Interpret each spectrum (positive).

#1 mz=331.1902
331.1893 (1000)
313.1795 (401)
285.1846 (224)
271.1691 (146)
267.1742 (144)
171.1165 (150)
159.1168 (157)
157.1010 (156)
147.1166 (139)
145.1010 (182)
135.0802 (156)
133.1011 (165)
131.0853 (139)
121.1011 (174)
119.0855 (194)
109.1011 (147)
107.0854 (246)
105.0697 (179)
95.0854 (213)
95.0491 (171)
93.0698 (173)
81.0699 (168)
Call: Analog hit: 7-hydroxy-1,4a-dimethyl-9-oxo-7-propan-2-yl-2,3,4,4b,5,6,10,10a-octahydrophenanthrene-1-carboxylic acid | CC(C)C1(O)C=C2C(=O)CC3C(C)(C(=O)O)CCCC3(C)C2CC1 | [M+H-H2O]+ | delta +13.9793 | +O -H2. Ion formula C20H27O4+. Treat the relationship as a lead only. RT 545 s.
Peaks: 331.1893 precursor | 313.1795 C20H25O3+ (H2O lost) | 285.1846 C19H25O2+ (CH2O2 lost) | 267.1742 C19H23O+ (CH2O2 + H2O lost) | 171.1165 C13H15+ | 159.1168 C12H15+ | 157.1010 C12H13+ | 147.1166 C11H15+ | 145.1010 C11H13+ | 131.0853 C10H11+ | 119.0855 C9H11+ | 109.1011 C8H13+ | 107.0854 C8H11+ | 105.0697 C8H9+ | 95.0854 C7H11+ | 95.0491 C6H7O+ | 93.0698 C7H9+ | 81.0699 C6H9+

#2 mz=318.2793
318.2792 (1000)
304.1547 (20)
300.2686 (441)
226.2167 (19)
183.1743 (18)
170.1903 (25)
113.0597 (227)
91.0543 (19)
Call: Ion formula C21H36NO+; adduct and structure open. RT 562 s.
Peaks: 318.2792 precursor | 300.2686 C21H34N+ (H2O lost) | 226.2167 C14H28NO+ (C7H8 lost) | 183.1743 C12H23O+ | 170.1903 C11H24N+ | 91.0543 C7H7+

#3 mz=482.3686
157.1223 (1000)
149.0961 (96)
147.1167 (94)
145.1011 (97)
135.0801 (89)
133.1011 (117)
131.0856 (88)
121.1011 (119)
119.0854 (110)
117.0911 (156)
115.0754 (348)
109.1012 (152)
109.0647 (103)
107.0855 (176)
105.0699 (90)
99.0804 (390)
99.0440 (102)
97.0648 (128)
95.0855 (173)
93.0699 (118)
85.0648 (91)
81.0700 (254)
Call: C24H52NO8+; most likely C24H48O8 as [M+NH4]+. No structure assigned. RT 583 s.
Peaks: 157.1223 C9H17O2+ | 149.0961 C10H13O+ | 147.1167 C11H15+ | 145.1011 C11H13+ | 131.0856 C10H11+ | 119.0854 C9H11+ | 117.0911 C6H13O2+ | 115.0754 C6H11O2+ | 109.1012 C8H13+ | 109.0647 C7H9O+ | 107.0855 C8H11+ | 105.0699 C8H9+ | 99.0804 C6H11O+ | 99.0440 C5H7O2+ | 97.0648 C6H9O+ | 95.0855 C7H11+ | 93.0699 C7H9+ | 85.0648 C5H9O+ | 81.0700 C6H9+

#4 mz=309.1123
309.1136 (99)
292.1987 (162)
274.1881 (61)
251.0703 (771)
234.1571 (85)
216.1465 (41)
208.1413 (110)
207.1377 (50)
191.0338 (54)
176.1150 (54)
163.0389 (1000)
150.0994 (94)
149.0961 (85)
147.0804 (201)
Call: C19H17O4+; most likely C19H16O4 as [M+H]+. No structure assigned. RT 555 s.
Peaks: 309.1136 precursor | 251.0703 C16H11O3+ (C3H6O lost) | 191.0338 C10H7O4+ | 163.0389 C9H7O3+ | 147.0804 C10H11O+

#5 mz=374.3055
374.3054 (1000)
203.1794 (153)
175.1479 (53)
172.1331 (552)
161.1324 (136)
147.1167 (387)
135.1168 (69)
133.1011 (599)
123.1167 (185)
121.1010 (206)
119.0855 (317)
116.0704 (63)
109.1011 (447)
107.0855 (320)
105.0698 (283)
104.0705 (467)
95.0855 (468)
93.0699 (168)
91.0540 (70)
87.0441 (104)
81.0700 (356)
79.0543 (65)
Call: Best ion formula, uncertain: C24H40NO2+. RT 571 s.
Peaks: 374.3054 precursor | 203.1794 C15H23+ | 175.1479 C13H19+ | 172.1331 C9H18NO2+ | 161.1324 C12H17+ | 147.1167 C11H15+ | 135.1168 C10H15+ | 123.1167 C9H15+ | 119.0855 C9H11+ | 116.0704 C5H10NO2+ | 109.1011 C8H13+ | 107.0855 C8H11+ | 105.0698 C8H9+ | 104.0705 C4H10NO2+ | 95.0855 C7H11+ | 93.0699 C7H9+ | 91.0540 C7H7+ | 87.0441 C4H7O2+ | 81.0700 C6H9+ | 79.0543 C6H7+

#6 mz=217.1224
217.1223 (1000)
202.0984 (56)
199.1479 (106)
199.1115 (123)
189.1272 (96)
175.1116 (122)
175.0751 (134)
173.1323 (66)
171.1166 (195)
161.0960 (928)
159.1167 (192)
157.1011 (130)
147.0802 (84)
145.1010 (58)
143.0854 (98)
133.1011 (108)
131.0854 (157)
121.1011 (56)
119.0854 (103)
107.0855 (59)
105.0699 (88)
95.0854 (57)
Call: Ion formula C14H17O2+; adduct and structure open. RT 575 s.
Peaks: 217.1223 precursor | 199.1115 C14H15O+ (H2O lost) | 189.1272 C13H17O+ (CO lost) | 175.1116 C12H15O+ (C2H2O lost) | 175.0751 C11H11O2+ (C3H6 lost) | 173.1323 C13H17+ (CO2 lost) | 171.1166 C13H15+ (CH2O2 lost) | 161.0960 C11H13O+ (C3H4O lost) | 159.1167 C12H15+ (C2H2O2 lost) | 157.1011 C12H13+ (C2H4O2 lost) | 147.0802 C10H11O+ (C4H6O lost) | 145.1010 C11H13+ (C3H4O2 lost) | 143.0854 C11H11+ (C3H6O2 lost) | 131.0854 C10H11+ (C4H6O2 lost) | 119.0854 C9H11+ (C5H6O2 lost) | 107.0855 C8H11+ | 105.0699 C8H9+ | 95.0854 C7H11+

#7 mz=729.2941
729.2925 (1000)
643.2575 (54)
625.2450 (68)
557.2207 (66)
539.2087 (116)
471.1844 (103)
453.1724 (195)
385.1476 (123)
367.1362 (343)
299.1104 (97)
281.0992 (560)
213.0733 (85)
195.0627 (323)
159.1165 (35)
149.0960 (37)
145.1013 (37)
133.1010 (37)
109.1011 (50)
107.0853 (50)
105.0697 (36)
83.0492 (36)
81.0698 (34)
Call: C32H50NaO17+; most likely C32H50O17 as [M+Na]+. No structure assigned. Likely class: Carboxylic acids and derivatives. RT 563 s.
Peaks: 729.2925 precursor | 625.2450 C28H42NaO14+ | 557.2207 C24H38NaO13+ | 539.2087 C24H36NaO12+ | 453.1724 C20H30NaO10+ | 385.1476 C16H26NaO9+ | 367.1362 C16H24NaO8+ | 299.1104 C12H20NaO7+ | 281.0992 C12H18NaO6+ | 213.0733 C8H14NaO5+ | 195.0627 C8H12NaO4+ | 159.1165 C12H15+ | 149.0960 C10H13O+ | 145.1013 C11H13+ | 109.1011 C8H13+ | 107.0853 C8H11+ | 105.0697 C8H9+ | 83.0492 C5H7O+ | 81.0698 C6H9+
Structure candidates for C32H50O17 [M+Na]+, most likely first: CC(O)CC(=O)OC(C)CC(=O)OC(C)CC(=O)OC(C)CC(=O)OC(C)CC(=O)OC(C)CC(=O)OC(C)CC(=O)OC(C)CC(=O)O (in silico): 0.21 | CCC(O)C(=O)OC(CC)C(=O)OC(CC)C(=O)OC(CC)C(=O)OC(CC)C(=O)OC(CC)C(=O)OC(CC)C(=O)OC(CC)C(=O)O: 0.07 | other: 0.72

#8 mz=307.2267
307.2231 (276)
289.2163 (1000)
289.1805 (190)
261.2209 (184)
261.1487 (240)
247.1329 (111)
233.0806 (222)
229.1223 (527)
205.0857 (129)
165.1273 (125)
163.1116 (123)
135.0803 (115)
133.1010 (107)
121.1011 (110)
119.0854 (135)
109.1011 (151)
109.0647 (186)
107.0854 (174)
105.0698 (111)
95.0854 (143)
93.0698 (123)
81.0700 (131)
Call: Ion formula C19H31O3+; adduct and structure open. RT 536 s.
Peaks: 307.2231 precursor | 289.2163 C19H29O2+ (H2O lost) | 261.2209 C18H29O+ (CH2O2 lost) | 165.1273 C11H17O+ | 163.1116 C11H15O+ | 119.0854 C9H11+ | 109.1011 C8H13+ | 109.0647 C7H9O+ | 107.0854 C8H11+ | 105.0698 C8H9+ | 95.0854 C7H11+ | 93.0698 C7H9+ | 81.0700 C6H9+

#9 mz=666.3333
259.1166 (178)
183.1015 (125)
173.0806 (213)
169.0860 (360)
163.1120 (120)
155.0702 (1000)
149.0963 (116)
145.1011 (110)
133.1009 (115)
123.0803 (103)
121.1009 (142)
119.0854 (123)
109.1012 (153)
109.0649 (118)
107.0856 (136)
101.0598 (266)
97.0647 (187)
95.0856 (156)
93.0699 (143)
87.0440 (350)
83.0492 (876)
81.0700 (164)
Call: C30H52NO15+; most likely C30H48O15 as [M+NH4]+. No structure assigned. RT 575 s.
Peaks: 259.1166 C12H19O6+ | 183.1015 C10H15O3+ | 173.0806 C8H13O4+ | 169.0860 C9H13O3+ | 163.1120 C11H15O+ | 155.0702 C8H11O3+ | 149.0963 C10H13O+ | 145.1011 C11H13+ | 119.0854 C9H11+ | 109.1012 C8H13+ | 109.0649 C7H9O+ | 107.0856 C8H11+ | 101.0598 C5H9O2+ | 97.0647 C6H9O+ | 95.0856 C7H11+ | 93.0699 C7H9+ | 87.0440 C4H7O2+ | 83.0492 C5H7O+ | 81.0700 C6H9+

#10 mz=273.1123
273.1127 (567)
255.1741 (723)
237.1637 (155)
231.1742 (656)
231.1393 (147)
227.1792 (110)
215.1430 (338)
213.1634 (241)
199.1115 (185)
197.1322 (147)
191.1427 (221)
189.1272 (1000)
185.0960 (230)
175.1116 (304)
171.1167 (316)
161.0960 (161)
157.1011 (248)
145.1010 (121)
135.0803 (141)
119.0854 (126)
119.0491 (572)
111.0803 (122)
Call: Ion formula C16H17O4+; adduct and structure open. RT 564 s.
Peaks: 273.1127 precursor | 199.1115 C14H15O+ (C2H2O3 lost) | 189.1272 C13H17O+ (C3O3 lost) | 185.0960 C13H13O+ (C3H4O3 lost) | 175.1116 C12H15O+ (C4H2O3 lost) | 171.1167 C13H15+ | 161.0960 C11H13O+ | 157.1011 C12H13+ | 145.1010 C11H13+ | 119.0854 C9H11+ | 119.0491 C8H7O+ | 111.0803 C7H11O+

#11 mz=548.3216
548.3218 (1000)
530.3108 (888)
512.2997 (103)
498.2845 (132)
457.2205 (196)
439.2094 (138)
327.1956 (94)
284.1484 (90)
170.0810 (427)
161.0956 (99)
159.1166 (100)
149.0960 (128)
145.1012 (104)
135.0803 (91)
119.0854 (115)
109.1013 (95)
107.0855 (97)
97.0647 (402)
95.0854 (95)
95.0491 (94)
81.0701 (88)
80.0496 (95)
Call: Ion formula C30H46NO8+; adduct and structure open. RT 547 s.
Peaks: 548.3218 precursor | 530.3108 C30H44NO7+ (H2O lost) | 512.2997 C30H42NO6+ (2 H2O lost) | 498.2845 C29H40NO6+ (CH6O2 lost) | 327.1956 C21H27O3+ | 284.1484 C14H22NO5+ | 170.0810 C8H12NO3+ | 161.0956 C11H13O+ | 159.1166 C12H15+ | 149.0960 C10H13O+ | 145.1012 C11H13+ | 119.0854 C9H11+ | 109.1013 C8H13+ | 107.0855 C8H11+ | 97.0647 C6H9O+ | 95.0854 C7H11+ | 95.0491 C6H7O+ | 81.0701 C6H9+ | 80.0496 C5H6N+

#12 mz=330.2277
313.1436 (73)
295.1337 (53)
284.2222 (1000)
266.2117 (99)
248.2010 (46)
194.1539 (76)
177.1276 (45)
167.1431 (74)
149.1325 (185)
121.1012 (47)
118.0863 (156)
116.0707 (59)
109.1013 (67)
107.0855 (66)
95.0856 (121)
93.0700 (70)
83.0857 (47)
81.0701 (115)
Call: C17H32NO5+; most likely C17H31NO5 as [M+H]+. No structure assigned. Likely class: Carboxylic acids and derivatives. RT 556 s.
Peaks: 284.2222 C16H30NO3+ (CH2O2 lost) | 266.2117 C16H28NO2+ (CH2O2 + H2O lost) | 248.2010 C16H26NO+ (CH6O4 lost) | 194.1539 C12H20NO+ | 177.1276 C12H17O+ | 167.1431 C11H19O+ | 149.1325 C11H17+ | 118.0863 C5H12NO2+ | 116.0707 C5H10NO2+ | 109.1013 C8H13+ | 107.0855 C8H11+ | 95.0856 C7H11+ | 93.0700 C7H9+ | 83.0857 C6H11+ | 81.0701 C6H9+

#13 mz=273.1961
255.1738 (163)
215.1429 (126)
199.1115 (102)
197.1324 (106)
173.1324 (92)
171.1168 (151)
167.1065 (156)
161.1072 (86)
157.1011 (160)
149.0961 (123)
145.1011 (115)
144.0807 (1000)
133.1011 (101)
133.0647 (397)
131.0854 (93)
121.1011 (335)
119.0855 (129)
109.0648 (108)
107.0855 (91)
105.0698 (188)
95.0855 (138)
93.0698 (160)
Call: C17H25N2O+; most likely C17H24N2O as [M+H]+. No structure assigned. Likely class: Indoles and derivatives. RT 569 s.
Peaks: 215.1429 C15H19O+ (C2H6N2 lost) | 199.1115 C14H15O+ (C3H10N2 lost) | 197.1324 C15H17+ (C2H8N2O lost) | 173.1324 C13H17+ | 171.1168 C13H15+ | 161.1072 C10H13N2+ | 157.1011 C12H13+ | 149.0961 C10H13O+ | 145.1011 C11H13+ | 144.0807 C10H10N+ | 133.0647 C9H9O+ | 131.0854 C10H11+ | 119.0855 C9H11+ | 109.0648 C7H9O+ | 107.0855 C8H11+ | 105.0698 C8H9+ | 95.0855 C7H11+ | 93.0698 C7H9+
Structure candidates for C17H24N2O [M+H]+, most likely first: C7:0 Tryptamine, CCCCCCC(=O)NCCc1c[nH]c2ccccc12 (in silico): 0.10 | other: 0.90

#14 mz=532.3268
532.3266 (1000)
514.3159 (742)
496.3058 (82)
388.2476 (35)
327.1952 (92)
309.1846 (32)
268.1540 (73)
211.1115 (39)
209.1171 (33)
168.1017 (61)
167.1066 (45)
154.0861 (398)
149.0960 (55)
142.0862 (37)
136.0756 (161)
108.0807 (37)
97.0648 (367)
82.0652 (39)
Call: C30H46NO7+; most likely C30H45NO7 as [M+H]+. No structure assigned. RT 568 s.
Peaks: 532.3266 precursor | 514.3159 C30H44NO6+ (H2O lost) | 496.3058 C30H42NO5+ (2 H2O lost) | 388.2476 C23H34NO4+ | 327.1952 C21H27O3+ | 309.1846 C21H25O2+ | 268.1540 C14H22NO4+ | 211.1115 C15H15O+ | 209.1171 C12H17O3+ | 168.1017 C9H14NO2+ | 167.1066 C10H15O2+ | 154.0861 C8H12NO2+ | 149.0960 C10H13O+ | 142.0862 C7H12NO2+ | 136.0756 C8H10NO+ | 108.0807 C7H10N+ | 97.0648 C6H9O+ | 82.0652 C5H8N+

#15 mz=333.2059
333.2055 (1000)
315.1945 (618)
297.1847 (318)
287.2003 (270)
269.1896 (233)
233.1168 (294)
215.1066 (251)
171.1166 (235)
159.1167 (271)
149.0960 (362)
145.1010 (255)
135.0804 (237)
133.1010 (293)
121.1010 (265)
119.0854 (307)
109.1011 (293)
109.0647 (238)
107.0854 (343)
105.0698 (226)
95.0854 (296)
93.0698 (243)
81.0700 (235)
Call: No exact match. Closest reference: 12,15-dihydroxy-7-methyl-8-oxabicyclo[11.3.0]hexadeca-2,10-dien-9-one, CC1CCCC=CC2CC(O)CC2C(O)C=CC(=O)O1 ([M+H-H2O]+ 263.1642), shifted by +70.0419 (+C4H6O). Ion formula C20H29O4+. Treat the relationship as a lead only. RT 545 s.
Peaks: 333.2055 precursor | 315.1945 C20H27O3+ (H2O lost) | 297.1847 C20H25O2+ (2 H2O lost) | 287.2003 C19H27O2+ (CH2O2 lost) | 269.1896 C19H25O+ (CH2O2 + H2O lost) | 233.1168 C14H17O3+ | 171.1166 C13H15+ | 159.1167 C12H15+ | 149.0960 C10H13O+ | 145.1010 C11H13+ | 119.0854 C9H11+ | 109.1011 C8H13+ | 107.0854 C8H11+ | 105.0698 C8H9+ | 95.0854 C7H11+ | 93.0698 C7H9+ | 81.0700 C6H9+

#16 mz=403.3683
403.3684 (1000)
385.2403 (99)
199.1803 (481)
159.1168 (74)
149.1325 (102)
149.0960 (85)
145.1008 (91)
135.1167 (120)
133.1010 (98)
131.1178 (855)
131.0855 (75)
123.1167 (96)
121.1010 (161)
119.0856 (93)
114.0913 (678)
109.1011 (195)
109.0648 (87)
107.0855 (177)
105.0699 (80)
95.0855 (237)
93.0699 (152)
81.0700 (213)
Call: C26H47N2O+; most likely C26H46N2O as [M+H]+. No structure assigned. Likely class: Prenol lipids. RT 578 s.
Peaks: 403.3684 precursor | 199.1803 C11H23N2O+ | 159.1168 C12H15+ | 149.1325 C11H17+ | 149.0960 C10H13O+ | 145.1008 C11H13+ | 135.1167 C10H15+ | 131.1178 C6H15N2O+ | 131.0855 C10H11+ | 123.1167 C9H15+ | 119.0856 C9H11+ | 114.0913 C6H12NO+ | 109.1011 C8H13+ | 109.0648 C7H9O+ | 107.0855 C8H11+ | 105.0699 C8H9+ | 95.0855 C7H11+ | 93.0699 C7H9+ | 81.0700 C6H9+
Structure candidates for C26H46N2O [M+H]+, most likely first: CC(=O)NCCCCN(CC=C(C)C)CC=C(C)CCC=C(C)CCC=C(C)C (in silico): 0.16 | other: 0.84

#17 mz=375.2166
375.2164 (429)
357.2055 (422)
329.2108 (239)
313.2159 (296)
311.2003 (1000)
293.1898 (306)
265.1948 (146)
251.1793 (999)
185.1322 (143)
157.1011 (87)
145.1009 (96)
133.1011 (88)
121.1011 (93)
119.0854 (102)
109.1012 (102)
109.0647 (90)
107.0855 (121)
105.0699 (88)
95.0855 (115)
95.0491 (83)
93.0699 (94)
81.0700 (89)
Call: Ion formula C22H31O5+; adduct and structure open. RT 546 s.
Peaks: 375.2164 precursor | 357.2055 C22H29O4+ (H2O lost) | 329.2108 C21H29O3+ (CH2O2 lost) | 313.2159 C21H29O2+ (CH2O3 lost) | 311.2003 C21H27O2+ (CH2O2 + H2O lost) | 293.1898 C21H25O+ (CH6O4 lost) | 265.1948 C20H25+ | 251.1793 C19H23+ | 185.1322 C14H17+ | 157.1011 C12H13+ | 145.1009 C11H13+ | 119.0854 C9H11+ | 109.1012 C8H13+ | 109.0647 C7H9O+ | 107.0855 C8H11+ | 105.0699 C8H9+ | 95.0855 C7H11+ | 95.0491 C6H7O+ | 93.0699 C7H9+ | 81.0700 C6H9+

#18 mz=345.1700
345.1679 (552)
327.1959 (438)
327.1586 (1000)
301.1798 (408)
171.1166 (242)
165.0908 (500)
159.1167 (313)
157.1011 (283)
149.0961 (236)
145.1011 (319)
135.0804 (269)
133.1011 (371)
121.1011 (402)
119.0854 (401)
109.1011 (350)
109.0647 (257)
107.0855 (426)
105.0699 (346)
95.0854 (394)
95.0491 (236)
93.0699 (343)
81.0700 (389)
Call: Ion formula C20H25O5+; adduct and structure open. RT 563 s.
Peaks: 345.1679 precursor | 327.1586 C20H23O4+ (H2O lost) | 301.1798 C19H25O3+ (CO2 lost) | 171.1166 C13H15+ | 165.0908 C10H13O2+ | 159.1167 C12H15+ | 157.1011 C12H13+ | 149.0961 C10H13O+ | 145.1011 C11H13+ | 119.0854 C9H11+ | 109.1011 C8H13+ | 109.0647 C7H9O+ | 107.0855 C8H11+ | 105.0699 C8H9+ | 95.0854 C7H11+ | 95.0491 C6H7O+ | 93.0699 C7H9+ | 81.0700 C6H9+

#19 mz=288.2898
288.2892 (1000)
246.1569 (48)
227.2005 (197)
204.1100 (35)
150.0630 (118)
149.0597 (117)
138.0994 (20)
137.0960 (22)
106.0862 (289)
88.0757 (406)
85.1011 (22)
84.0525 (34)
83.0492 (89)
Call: Ion formula C17H38NO2+; adduct and structure open. RT 552 s.
Peaks: 288.2892 precursor | 85.1011 C6H13+ | 83.0492 C5H7O+

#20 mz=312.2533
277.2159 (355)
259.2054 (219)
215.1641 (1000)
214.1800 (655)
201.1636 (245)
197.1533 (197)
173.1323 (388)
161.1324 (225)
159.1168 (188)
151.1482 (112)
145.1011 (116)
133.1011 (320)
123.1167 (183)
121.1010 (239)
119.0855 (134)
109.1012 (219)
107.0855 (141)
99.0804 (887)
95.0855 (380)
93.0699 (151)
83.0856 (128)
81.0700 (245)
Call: Ion formula C18H34NO3+; adduct and structure open. RT 574 s.
Peaks: 277.2159 C18H29O2+ (H2O + NH3 lost) | 259.2054 C18H27O+ (2 H2O + NH3 lost) | 215.1641 C12H23O3+ (C6H11N lost) | 214.1800 C12H24NO2+ (C6H10O lost) | 201.1636 C15H21+ | 197.1533 C12H21O2+ | 161.1324 C12H17+ | 159.1168 C12H15+ | 151.1482 C11H19+ | 145.1011 C11H13+ | 123.1167 C9H15+ | 119.0855 C9H11+ | 109.1012 C8H13+ | 107.0855 C8H11+ | 99.0804 C6H11O+ | 95.0855 C7H11+ | 93.0699 C7H9+ | 83.0856 C6H11+ | 81.0700 C6H9+

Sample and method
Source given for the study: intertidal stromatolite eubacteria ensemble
MS platform: Q Exactive
Preparation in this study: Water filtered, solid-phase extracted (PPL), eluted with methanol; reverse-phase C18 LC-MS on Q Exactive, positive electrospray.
Sample metadata: material: pool water (dissolved organic matter); setting: stromatolite barrage pool; extract: methanol (100%); method: C18 reverse phase, positive ESI, Q Exactive; site: S6
Data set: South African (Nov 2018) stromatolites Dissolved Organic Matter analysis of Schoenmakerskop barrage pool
